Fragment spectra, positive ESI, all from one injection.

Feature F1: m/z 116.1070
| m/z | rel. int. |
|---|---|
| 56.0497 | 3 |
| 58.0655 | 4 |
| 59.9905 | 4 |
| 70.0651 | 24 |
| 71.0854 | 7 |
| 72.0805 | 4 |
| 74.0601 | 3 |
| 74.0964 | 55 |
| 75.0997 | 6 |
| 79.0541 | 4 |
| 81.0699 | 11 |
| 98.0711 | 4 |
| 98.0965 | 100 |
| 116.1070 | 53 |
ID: Ion formula C6H14NO+; adduct and structure open. (p = 1.00). Retention time: 9.0 min.
Assigned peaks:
- 70.0651 = C4H8N+ loss of C2H6O
- 71.0854 = C5H11+ loss of CH3NO
- 72.0805 = C4H10N+ loss of C2H4O
- 74.0964 = C4H12N+ loss of C2H2O
- 81.0699 = C6H9+ loss of H2O + NH3
- 98.0965 = C6H12N+ loss of H2O
- 116.1070 = C6H14NO+ (precursor)

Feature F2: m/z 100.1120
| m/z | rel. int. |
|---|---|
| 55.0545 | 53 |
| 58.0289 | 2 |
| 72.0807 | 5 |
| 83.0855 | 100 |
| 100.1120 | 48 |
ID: Ion formula C6H14N+; adduct and structure open. Class: Organonitrogen compounds. (p = 1.00). Retention time: 8.8 min.
Assigned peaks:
- 55.0545 = C4H7+ loss of C2H7N
- 72.0807 = C4H10N+ loss of C2H4
- 83.0855 = C6H11+ loss of NH3
- 100.1120 = C6H14N+ (precursor)

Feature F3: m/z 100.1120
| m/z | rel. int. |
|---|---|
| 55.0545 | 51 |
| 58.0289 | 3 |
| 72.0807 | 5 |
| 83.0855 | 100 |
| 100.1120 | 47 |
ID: Ion formula C6H14N+; adduct and structure open. Class: Organonitrogen compounds. (p = 1.00). Retention time: 9.0 min.
Assigned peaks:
- 55.0545 = C4H7+ loss of C2H7N
- 72.0807 = C4H10N+ loss of C2H4
- 83.0855 = C6H11+ loss of NH3
- 100.1120 = C6H14N+ (precursor)

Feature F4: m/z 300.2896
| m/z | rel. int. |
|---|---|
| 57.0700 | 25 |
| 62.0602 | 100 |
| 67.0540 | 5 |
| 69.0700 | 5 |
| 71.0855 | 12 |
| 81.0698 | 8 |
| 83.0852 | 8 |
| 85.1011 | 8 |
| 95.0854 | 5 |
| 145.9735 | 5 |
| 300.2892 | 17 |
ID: Level 2: Palmitoylethanolamide | C18H37NO2 | [M+H]+ | CCCCCCCCCCCCCCCC(=O)NCCO Chain, branch and double-bond positions are not determined. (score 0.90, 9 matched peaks). Retention time: 8.7 min.
Assigned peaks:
- 57.0700 = C4H9+
- 62.0602 = C2H8NO+
- 67.0540 = C5H7+
- 69.0700 = C5H9+
- 71.0855 = C5H11+
- 81.0698 = C6H9+
- 83.0852 = C6H11+
- 85.1011 = C6H13+
- 95.0854 = C7H11+
- 300.2892 = C18H38NO2+ (precursor)

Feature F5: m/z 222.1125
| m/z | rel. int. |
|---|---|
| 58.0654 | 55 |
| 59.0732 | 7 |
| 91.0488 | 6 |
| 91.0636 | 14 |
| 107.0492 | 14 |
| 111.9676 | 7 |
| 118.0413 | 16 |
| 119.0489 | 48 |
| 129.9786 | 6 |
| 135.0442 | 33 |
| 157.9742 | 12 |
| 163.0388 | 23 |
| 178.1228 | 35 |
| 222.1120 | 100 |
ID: Ion formula C12H16NO3+; adduct and structure open. (p = 1.00). Retention time: 8.6 min.
Assigned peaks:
- 58.0654 = C3H8N+
- 107.0492 = C7H7O+
- 118.0413 = C8H6O+•
- 119.0489 = C8H7O+
- 135.0442 = C8H7O2+ loss of C4H9NO
- 163.0388 = C9H7O3+ loss of C3H9N
- 178.1228 = C11H16NO+ loss of CO2
- 222.1120 = C12H16NO3+ (precursor)

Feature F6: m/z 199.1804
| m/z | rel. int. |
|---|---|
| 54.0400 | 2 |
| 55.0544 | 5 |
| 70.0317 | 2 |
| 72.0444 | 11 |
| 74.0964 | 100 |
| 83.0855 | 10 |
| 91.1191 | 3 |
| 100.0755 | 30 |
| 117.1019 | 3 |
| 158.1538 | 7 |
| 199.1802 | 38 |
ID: Ion C11H23N2O+, likely [M+H]+ of C11H22N2O; structure open. Class: Organic carbonic acids and derivatives. (p = 0.95). Retention time: 8.7 min.
Possible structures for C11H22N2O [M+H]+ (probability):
- 3-cyclohexyl-1,1-diethylurea, CCN(CC)C(=O)NC1CCCCC1: 0.20
- other: 0.80
Assigned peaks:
- 55.0544 = C4H7+
- 72.0444 = C3H6NO+
- 74.0964 = C4H12N+
- 83.0855 = C6H11+
- 100.0755 = C5H10NO+ loss of C6H13N
- 158.1538 = C9H20NO+ loss of C2H3N
- 199.1802 = C11H23N2O+ (precursor)

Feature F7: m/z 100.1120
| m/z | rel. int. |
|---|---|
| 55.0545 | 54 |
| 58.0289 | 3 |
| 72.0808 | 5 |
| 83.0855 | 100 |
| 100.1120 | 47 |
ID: Ion formula C6H14N+; adduct and structure open. Class: Organonitrogen compounds. (p = 1.00). Retention time: 8.9 min.
Assigned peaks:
- 55.0545 = C4H7+ loss of C2H7N
- 72.0808 = C4H10N+ loss of C2H4
- 83.0855 = C6H11+ loss of NH3
- 100.1120 = C6H14N+ (precursor)

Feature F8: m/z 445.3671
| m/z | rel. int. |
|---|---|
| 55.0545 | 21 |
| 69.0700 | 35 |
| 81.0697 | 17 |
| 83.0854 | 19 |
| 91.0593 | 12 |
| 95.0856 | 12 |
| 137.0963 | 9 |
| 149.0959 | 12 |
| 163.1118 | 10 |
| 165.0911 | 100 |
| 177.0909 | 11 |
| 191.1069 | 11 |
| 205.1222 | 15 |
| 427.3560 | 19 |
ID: Ion formula C29H49O3+; adduct and structure open. Class: Prenol lipids. (p = 1.00). Retention time: 8.8 min.
Assigned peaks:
- 55.0545 = C4H7+
- 69.0700 = C5H9+
- 81.0697 = C6H9+
- 83.0854 = C6H11+
- 95.0856 = C7H11+
- 137.0963 = C9H13O+
- 149.0959 = C10H13O+
- 163.1118 = C11H15O+
- 165.0911 = C10H13O2+
- 177.0909 = C11H13O2+
- 191.1069 = C12H15O2+
- 205.1222 = C13H17O2+
- 427.3560 = C29H47O2+ loss of H2O

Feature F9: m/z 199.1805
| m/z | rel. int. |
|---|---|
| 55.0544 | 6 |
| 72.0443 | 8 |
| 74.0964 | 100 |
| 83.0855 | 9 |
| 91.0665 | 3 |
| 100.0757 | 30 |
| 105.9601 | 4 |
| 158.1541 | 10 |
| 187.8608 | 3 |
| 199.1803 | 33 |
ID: Ion C11H23N2O+, likely [M+H]+ of C11H22N2O; structure open. Class: Organic carbonic acids and derivatives. (p = 0.95). Retention time: 9.0 min.
Possible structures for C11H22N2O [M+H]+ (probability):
- 3-cyclohexyl-1,1-diethylurea, CCN(CC)C(=O)NC1CCCCC1: 0.20
- other: 0.80
Assigned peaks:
- 55.0544 = C4H7+
- 72.0443 = C3H6NO+
- 74.0964 = C4H12N+
- 83.0855 = C6H11+
- 100.0757 = C5H10NO+ loss of C6H13N
- 158.1541 = C9H20NO+ loss of C2H3N
- 199.1803 = C11H23N2O+ (precursor)

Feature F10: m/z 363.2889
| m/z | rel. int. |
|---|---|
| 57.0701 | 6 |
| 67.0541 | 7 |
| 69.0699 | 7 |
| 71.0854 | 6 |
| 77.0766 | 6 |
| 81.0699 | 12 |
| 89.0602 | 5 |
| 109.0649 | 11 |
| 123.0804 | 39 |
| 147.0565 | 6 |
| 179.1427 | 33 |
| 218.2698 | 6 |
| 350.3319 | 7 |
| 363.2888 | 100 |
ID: Ion formula C23H39O3+; adduct and structure open. Class: Fatty Acyls. (p = 1.00). Retention time: 8.7 min.
Assigned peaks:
- 57.0701 = C4H9+
- 67.0541 = C5H7+
- 69.0699 = C5H9+
- 71.0854 = C5H11+
- 81.0699 = C6H9+
- 109.0649 = C7H9O+
- 123.0804 = C8H11O+
- 179.1427 = C12H19O+
- 363.2888 = C23H39O3+ (precursor)

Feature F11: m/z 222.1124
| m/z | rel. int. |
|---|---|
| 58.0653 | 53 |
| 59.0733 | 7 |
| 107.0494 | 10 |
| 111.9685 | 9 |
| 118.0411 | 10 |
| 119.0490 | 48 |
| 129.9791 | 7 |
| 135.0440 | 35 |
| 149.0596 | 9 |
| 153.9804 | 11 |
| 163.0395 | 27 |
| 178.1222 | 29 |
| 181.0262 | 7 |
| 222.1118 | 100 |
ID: Ion formula C12H16NO3+; adduct and structure open. (p = 1.00). Retention time: 8.7 min.
Assigned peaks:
- 58.0653 = C3H8N+
- 107.0494 = C7H7O+
- 118.0411 = C8H6O+•
- 119.0490 = C8H7O+
- 135.0440 = C8H7O2+ loss of C4H9NO
- 149.0596 = C9H9O2+ loss of C3H7NO
- 163.0395 = C9H7O3+ loss of C3H9N
- 178.1222 = C11H16NO+ loss of CO2
- 222.1118 = C12H16NO3+ (precursor)

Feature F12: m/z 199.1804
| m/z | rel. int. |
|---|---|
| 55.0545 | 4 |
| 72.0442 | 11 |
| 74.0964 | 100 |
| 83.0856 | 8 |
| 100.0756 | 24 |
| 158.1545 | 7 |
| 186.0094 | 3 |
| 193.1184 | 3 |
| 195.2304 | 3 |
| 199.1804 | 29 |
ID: Ion C11H23N2O+, likely [M+H]+ of C11H22N2O; structure open. (p = 0.95). Retention time: 8.9 min.
Possible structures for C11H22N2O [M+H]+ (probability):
- 3-cyclohexyl-1,1-diethylurea, CCN(CC)C(=O)NC1CCCCC1: 0.20
- other: 0.80
Assigned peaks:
- 55.0545 = C4H7+
- 72.0442 = C3H6NO+
- 74.0964 = C4H12N+
- 83.0856 = C6H11+
- 100.0756 = C5H10NO+ loss of C6H13N
- 158.1545 = C9H20NO+ loss of C2H3N
- 199.1804 = C11H23N2O+ (precursor)

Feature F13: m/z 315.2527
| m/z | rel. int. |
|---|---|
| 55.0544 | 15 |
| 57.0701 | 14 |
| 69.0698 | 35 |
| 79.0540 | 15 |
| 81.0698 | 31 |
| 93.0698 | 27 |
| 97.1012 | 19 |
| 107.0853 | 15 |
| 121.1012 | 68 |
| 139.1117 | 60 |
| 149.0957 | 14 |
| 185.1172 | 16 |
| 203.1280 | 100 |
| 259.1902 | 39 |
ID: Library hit: Dibutyl sebacate; C18H34O4; [M+H]+; CCCCOC(=O)CCCCCCCCC(=O)OCCCC. Retention time: 8.6 min.
Assigned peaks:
- 55.0544 = C4H7+
- 57.0701 = C4H9+
- 69.0698 = C5H9+
- 79.0540 = C6H7+
- 81.0698 = C6H9+
- 93.0698 = C7H9+
- 97.1012 = C7H13+
- 107.0853 = C8H11+
- 121.1012 = C9H13+
- 139.1117 = C9H15O+
- 149.0957 = C10H13O+
- 185.1172 = C10H17O3+
- 203.1280 = C10H19O4+
- 259.1902 = C14H27O4+ loss of C4H8

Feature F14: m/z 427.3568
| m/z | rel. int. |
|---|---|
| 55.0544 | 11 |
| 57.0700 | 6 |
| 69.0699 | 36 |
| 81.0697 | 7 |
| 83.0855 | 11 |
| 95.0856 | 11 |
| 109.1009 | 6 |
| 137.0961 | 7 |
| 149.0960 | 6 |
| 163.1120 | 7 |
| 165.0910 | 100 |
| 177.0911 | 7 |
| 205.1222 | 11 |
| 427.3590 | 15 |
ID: Ion formula C29H47O2+; adduct and structure open. Class: Prenol lipids. (p = 0.99). Retention time: 8.7 min.
Assigned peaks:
- 55.0544 = C4H7+
- 57.0700 = C4H9+
- 69.0699 = C5H9+
- 81.0697 = C6H9+
- 83.0855 = C6H11+
- 95.0856 = C7H11+
- 109.1009 = C8H13+
- 137.0961 = C9H13O+
- 149.0960 = C10H13O+
- 163.1120 = C11H15O+
- 165.0910 = C10H13O2+
- 177.0911 = C11H13O2+
- 205.1222 = C13H17O2+
- 427.3590 = C29H47O2+ (precursor)

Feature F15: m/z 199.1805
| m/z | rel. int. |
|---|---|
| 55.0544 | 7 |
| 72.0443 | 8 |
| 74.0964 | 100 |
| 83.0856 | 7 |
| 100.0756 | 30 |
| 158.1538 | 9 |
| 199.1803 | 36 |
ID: Ion C11H23N2O+, likely [M+H]+ of C11H22N2O; structure open. Class: Organic carbonic acids and derivatives. (p = 0.96). Retention time: 8.6 min.
Possible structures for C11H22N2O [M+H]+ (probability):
- 3-cyclohexyl-1,1-diethylurea, CCN(CC)C(=O)NC1CCCCC1: 0.20
- other: 0.80
Assigned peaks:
- 55.0544 = C4H7+
- 72.0443 = C3H6NO+
- 74.0964 = C4H12N+
- 83.0856 = C6H11+
- 100.0756 = C5H10NO+ loss of C6H13N
- 158.1538 = C9H20NO+ loss of C2H3N
- 199.1803 = C11H23N2O+ (precursor)

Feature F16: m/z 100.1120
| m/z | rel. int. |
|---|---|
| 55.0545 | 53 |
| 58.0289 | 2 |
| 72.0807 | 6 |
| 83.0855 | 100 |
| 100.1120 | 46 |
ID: Ion formula C6H14N+; adduct and structure open. (p = 1.00). Retention time: 8.7 min.
Assigned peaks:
- 55.0545 = C4H7+ loss of C2H7N
- 72.0807 = C4H10N+ loss of C2H4
- 83.0855 = C6H11+ loss of NH3
- 100.1120 = C6H14N+ (precursor)

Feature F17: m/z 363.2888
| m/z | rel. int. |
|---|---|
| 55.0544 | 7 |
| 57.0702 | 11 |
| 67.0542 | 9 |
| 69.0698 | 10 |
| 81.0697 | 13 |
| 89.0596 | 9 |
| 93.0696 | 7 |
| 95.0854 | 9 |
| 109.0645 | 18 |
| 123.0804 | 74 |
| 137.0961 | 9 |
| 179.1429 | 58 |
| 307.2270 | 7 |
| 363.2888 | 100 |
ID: Ion formula C23H39O3+; adduct and structure open. (p = 1.00). Retention time: 8.6 min.
Assigned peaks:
- 55.0544 = C4H7+
- 57.0702 = C4H9+
- 67.0542 = C5H7+
- 69.0698 = C5H9+
- 81.0697 = C6H9+
- 93.0696 = C7H9+
- 95.0854 = C7H11+
- 109.0645 = C7H9O+
- 123.0804 = C8H11O+
- 137.0961 = C9H13O+
- 179.1429 = C12H19O+
- 307.2270 = C19H31O3+ loss of C4H8
- 363.2888 = C23H39O3+ (precursor)

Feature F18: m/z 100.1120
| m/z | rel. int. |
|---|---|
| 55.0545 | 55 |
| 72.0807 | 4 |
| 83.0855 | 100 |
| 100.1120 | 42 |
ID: Ion formula C6H14N+; adduct and structure open. Class: Organonitrogen compounds. (p = 1.00). Retention time: 8.5 min.
Assigned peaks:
- 55.0545 = C4H7+ loss of C2H7N
- 72.0807 = C4H10N+ loss of C2H4
- 83.0855 = C6H11+ loss of NH3
- 100.1120 = C6H14N+ (precursor)

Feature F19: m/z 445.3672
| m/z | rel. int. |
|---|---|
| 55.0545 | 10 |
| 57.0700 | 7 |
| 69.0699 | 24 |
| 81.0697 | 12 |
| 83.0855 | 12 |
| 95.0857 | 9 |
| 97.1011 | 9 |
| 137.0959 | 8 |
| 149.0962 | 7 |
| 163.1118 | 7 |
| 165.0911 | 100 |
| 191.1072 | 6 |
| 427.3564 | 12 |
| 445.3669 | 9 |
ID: Ion formula C29H49O3+; adduct and structure open. Class: Prenol lipids. (p = 1.00). Retention time: 8.7 min.
Assigned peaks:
- 55.0545 = C4H7+
- 57.0700 = C4H9+
- 69.0699 = C5H9+
- 81.0697 = C6H9+
- 83.0855 = C6H11+
- 95.0857 = C7H11+
- 97.1011 = C7H13+
- 137.0959 = C9H13O+
- 149.0962 = C10H13O+
- 163.1118 = C11H15O+
- 165.0911 = C10H13O2+
- 191.1072 = C12H15O2+
- 427.3564 = C29H47O2+ loss of H2O
- 445.3669 = C29H49O3+ (precursor)

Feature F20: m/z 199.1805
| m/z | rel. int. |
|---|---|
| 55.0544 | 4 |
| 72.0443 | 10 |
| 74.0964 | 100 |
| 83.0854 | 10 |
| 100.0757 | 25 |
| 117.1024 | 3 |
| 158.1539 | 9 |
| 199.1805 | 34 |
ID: Ion C11H23N2O+, likely [M+H]+ of C11H22N2O; structure open. Class: Organic carbonic acids and derivatives. (p = 0.96). Retention time: 8.6 min.
Possible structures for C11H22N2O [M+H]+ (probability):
- 3-cyclohexyl-1,1-diethylurea, CCN(CC)C(=O)NC1CCCCC1: 0.20
- other: 0.80
Assigned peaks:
- 55.0544 = C4H7+
- 72.0443 = C3H6NO+
- 74.0964 = C4H12N+
- 83.0854 = C6H11+
- 100.0757 = C5H10NO+ loss of C6H13N
- 158.1539 = C9H20NO+ loss of C2H3N
- 199.1805 = C11H23N2O+ (precursor)

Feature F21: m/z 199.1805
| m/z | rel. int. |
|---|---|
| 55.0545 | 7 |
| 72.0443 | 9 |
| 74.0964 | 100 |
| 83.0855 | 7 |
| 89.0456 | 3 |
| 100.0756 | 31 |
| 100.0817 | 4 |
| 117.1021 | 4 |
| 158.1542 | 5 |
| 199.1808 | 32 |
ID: Ion C11H23N2O+, likely [M+H]+ of C11H22N2O; structure open. Class: Organic carbonic acids and derivatives. (p = 0.96). Retention time: 9.1 min.
Possible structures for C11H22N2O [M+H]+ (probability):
- 3-cyclohexyl-1,1-diethylurea, CCN(CC)C(=O)NC1CCCCC1: 0.20
- other: 0.80
Assigned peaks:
- 55.0545 = C4H7+
- 72.0443 = C3H6NO+
- 74.0964 = C4H12N+
- 83.0855 = C6H11+
- 100.0756 = C5H10NO+ loss of C6H13N
- 158.1542 = C9H20NO+ loss of C2H3N
- 199.1808 = C11H23N2O+ (precursor)

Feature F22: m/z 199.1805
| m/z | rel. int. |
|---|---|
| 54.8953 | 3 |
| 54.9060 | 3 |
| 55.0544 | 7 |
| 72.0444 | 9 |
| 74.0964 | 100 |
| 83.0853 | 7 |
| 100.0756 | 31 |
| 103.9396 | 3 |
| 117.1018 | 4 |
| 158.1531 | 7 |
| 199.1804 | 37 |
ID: Ion C11H23N2O+, likely [M+H]+ of C11H22N2O; structure open. Class: Organic carbonic acids and derivatives. (p = 0.95). Retention time: 8.8 min.
Possible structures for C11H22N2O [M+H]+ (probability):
- 3-cyclohexyl-1,1-diethylurea, CCN(CC)C(=O)NC1CCCCC1: 0.20
- other: 0.80
Assigned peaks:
- 55.0544 = C4H7+
- 72.0444 = C3H6NO+
- 74.0964 = C4H12N+
- 83.0853 = C6H11+
- 100.0756 = C5H10NO+ loss of C6H13N
- 158.1531 = C9H20NO+ loss of C2H3N
- 199.1804 = C11H23N2O+ (precursor)

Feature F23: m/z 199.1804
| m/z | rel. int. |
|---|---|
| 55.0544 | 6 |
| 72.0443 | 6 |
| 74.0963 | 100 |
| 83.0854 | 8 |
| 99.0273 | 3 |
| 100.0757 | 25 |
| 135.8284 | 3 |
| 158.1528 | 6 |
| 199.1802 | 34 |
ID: Ion C11H23N2O+, likely [M+H]+ of C11H22N2O; structure open. Class: Organic carbonic acids and derivatives. (p = 0.96). Retention time: 8.8 min.
Possible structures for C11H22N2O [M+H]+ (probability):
- 3-cyclohexyl-1,1-diethylurea, CCN(CC)C(=O)NC1CCCCC1: 0.20
- other: 0.80
Assigned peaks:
- 55.0544 = C4H7+
- 72.0443 = C3H6NO+
- 74.0963 = C4H12N+
- 83.0854 = C6H11+
- 100.0757 = C5H10NO+ loss of C6H13N
- 199.1802 = C11H23N2O+ (precursor)

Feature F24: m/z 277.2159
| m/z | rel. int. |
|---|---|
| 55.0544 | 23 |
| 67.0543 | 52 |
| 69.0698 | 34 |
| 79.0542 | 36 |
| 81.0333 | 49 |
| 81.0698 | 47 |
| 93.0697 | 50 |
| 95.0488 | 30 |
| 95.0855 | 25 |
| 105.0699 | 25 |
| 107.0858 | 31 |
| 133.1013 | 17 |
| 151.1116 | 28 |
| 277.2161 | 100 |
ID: Ion formula C18H29O2+; adduct and structure open. (p = 1.00). Retention time: 8.6 min.
Assigned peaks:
- 55.0544 = C4H7+
- 67.0543 = C5H7+
- 69.0698 = C5H9+
- 79.0542 = C6H7+
- 81.0333 = C5H5O+
- 81.0698 = C6H9+
- 93.0697 = C7H9+
- 95.0488 = C6H7O+
- 95.0855 = C7H11+
- 105.0699 = C8H9+
- 107.0858 = C8H11+
- 133.1013 = C10H13+
- 151.1116 = C10H15O+
- 277.2161 = C18H29O2+ (precursor)

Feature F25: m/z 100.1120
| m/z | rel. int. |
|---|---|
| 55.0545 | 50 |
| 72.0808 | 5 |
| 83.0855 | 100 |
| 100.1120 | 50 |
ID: Ion formula C6H14N+; adduct and structure open. Class: Organonitrogen compounds. (p = 1.00). Retention time: 9.0 min.
Assigned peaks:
- 55.0545 = C4H7+ loss of C2H7N
- 72.0808 = C4H10N+ loss of C2H4
- 83.0855 = C6H11+ loss of NH3
- 100.1120 = C6H14N+ (precursor)

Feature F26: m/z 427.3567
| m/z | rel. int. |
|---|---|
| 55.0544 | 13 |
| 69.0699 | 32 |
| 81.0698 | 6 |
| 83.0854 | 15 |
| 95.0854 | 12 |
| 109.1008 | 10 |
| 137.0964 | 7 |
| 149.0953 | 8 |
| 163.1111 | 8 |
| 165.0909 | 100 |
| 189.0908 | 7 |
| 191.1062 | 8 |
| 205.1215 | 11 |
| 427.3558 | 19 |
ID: Ion formula C29H47O2+; adduct and structure open. Class: Prenol lipids. (p = 0.99). Retention time: 8.8 min.
Assigned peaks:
- 55.0544 = C4H7+
- 69.0699 = C5H9+
- 81.0698 = C6H9+
- 83.0854 = C6H11+
- 95.0854 = C7H11+
- 109.1008 = C8H13+
- 137.0964 = C9H13O+
- 149.0953 = C10H13O+
- 163.1111 = C11H15O+
- 165.0909 = C10H13O2+
- 189.0908 = C12H13O2+
- 191.1062 = C12H15O2+
- 205.1215 = C13H17O2+
- 427.3558 = C29H47O2+ (precursor)

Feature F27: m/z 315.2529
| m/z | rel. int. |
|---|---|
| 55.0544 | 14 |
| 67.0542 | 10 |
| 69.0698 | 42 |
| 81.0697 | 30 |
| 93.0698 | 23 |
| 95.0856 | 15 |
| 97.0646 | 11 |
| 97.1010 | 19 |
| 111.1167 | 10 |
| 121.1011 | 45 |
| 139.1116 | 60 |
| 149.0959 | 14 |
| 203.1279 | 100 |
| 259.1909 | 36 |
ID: Dibutyl sebacate, C18H34O4, [M+H]+, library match (level 2). SMILES CCCCOC(=O)CCCCCCCCC(=O)OCCCC. Compound class: Fatty Acyls. Retention time: 8.6 min.
Assigned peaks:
- 55.0544 = C4H7+
- 67.0542 = C5H7+
- 69.0698 = C5H9+
- 81.0697 = C6H9+
- 93.0698 = C7H9+
- 95.0856 = C7H11+
- 97.0646 = C6H9O+
- 97.1010 = C7H13+
- 111.1167 = C8H15+
- 121.1011 = C9H13+
- 139.1116 = C9H15O+
- 149.0959 = C10H13O+
- 203.1279 = C10H19O4+
- 259.1909 = C14H27O4+ loss of C4H8

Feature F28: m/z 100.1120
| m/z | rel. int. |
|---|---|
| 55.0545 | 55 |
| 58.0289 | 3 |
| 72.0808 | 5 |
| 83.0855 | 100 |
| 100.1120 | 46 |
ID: Ion formula C6H14N+; adduct and structure open. Class: Organonitrogen compounds. (p = 1.00). Retention time: 8.8 min.
Assigned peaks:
- 55.0545 = C4H7+ loss of C2H7N
- 72.0808 = C4H10N+ loss of C2H4
- 83.0855 = C6H11+ loss of NH3
- 100.1120 = C6H14N+ (precursor)

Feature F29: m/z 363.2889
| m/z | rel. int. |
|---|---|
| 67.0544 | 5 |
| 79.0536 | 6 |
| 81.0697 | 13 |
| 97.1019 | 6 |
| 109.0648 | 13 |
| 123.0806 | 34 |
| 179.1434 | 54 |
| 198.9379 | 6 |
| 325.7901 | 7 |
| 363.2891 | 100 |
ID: Best ion formula, uncertain: C23H39O3+. (p = 0.89). Retention time: 8.9 min.
Assigned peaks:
- 67.0544 = C5H7+
- 79.0536 = C6H7+
- 81.0697 = C6H9+
- 97.1019 = C7H13+
- 109.0648 = C7H9O+
- 123.0806 = C8H11O+
- 179.1434 = C12H19O+
- 363.2891 = C23H39O3+ (precursor)

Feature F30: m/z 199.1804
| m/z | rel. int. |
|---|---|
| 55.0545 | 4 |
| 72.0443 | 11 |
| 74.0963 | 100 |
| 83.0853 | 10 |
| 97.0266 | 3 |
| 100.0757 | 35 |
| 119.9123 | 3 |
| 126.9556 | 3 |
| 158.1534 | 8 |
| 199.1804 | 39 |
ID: Ion C11H23N2O+, likely [M+H]+ of C11H22N2O; structure open. Class: Organic carbonic acids and derivatives. (p = 0.95). Retention time: 8.9 min.
Possible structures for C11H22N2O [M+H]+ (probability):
- 3-cyclohexyl-1,1-diethylurea, CCN(CC)C(=O)NC1CCCCC1: 0.20
- other: 0.80
Assigned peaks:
- 72.0443 = C3H6NO+
- 74.0963 = C4H12N+
- 83.0853 = C6H11+
- 100.0757 = C5H10NO+ loss of C6H13N
- 158.1534 = C9H20NO+ loss of C2H3N
- 199.1804 = C11H23N2O+ (precursor)

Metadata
Organism or sample type: Mus musculus
MS platform: Q Exactive
Preparation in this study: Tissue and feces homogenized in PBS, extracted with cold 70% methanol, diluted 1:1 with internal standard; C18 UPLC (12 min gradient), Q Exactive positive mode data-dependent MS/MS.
Material: feces
Genotype: heterozygous Baat knockout
Extract: 70% methanol
Project: BAAT knockout mouse metabolome
Tags: Mouse, bile acid, BAAT
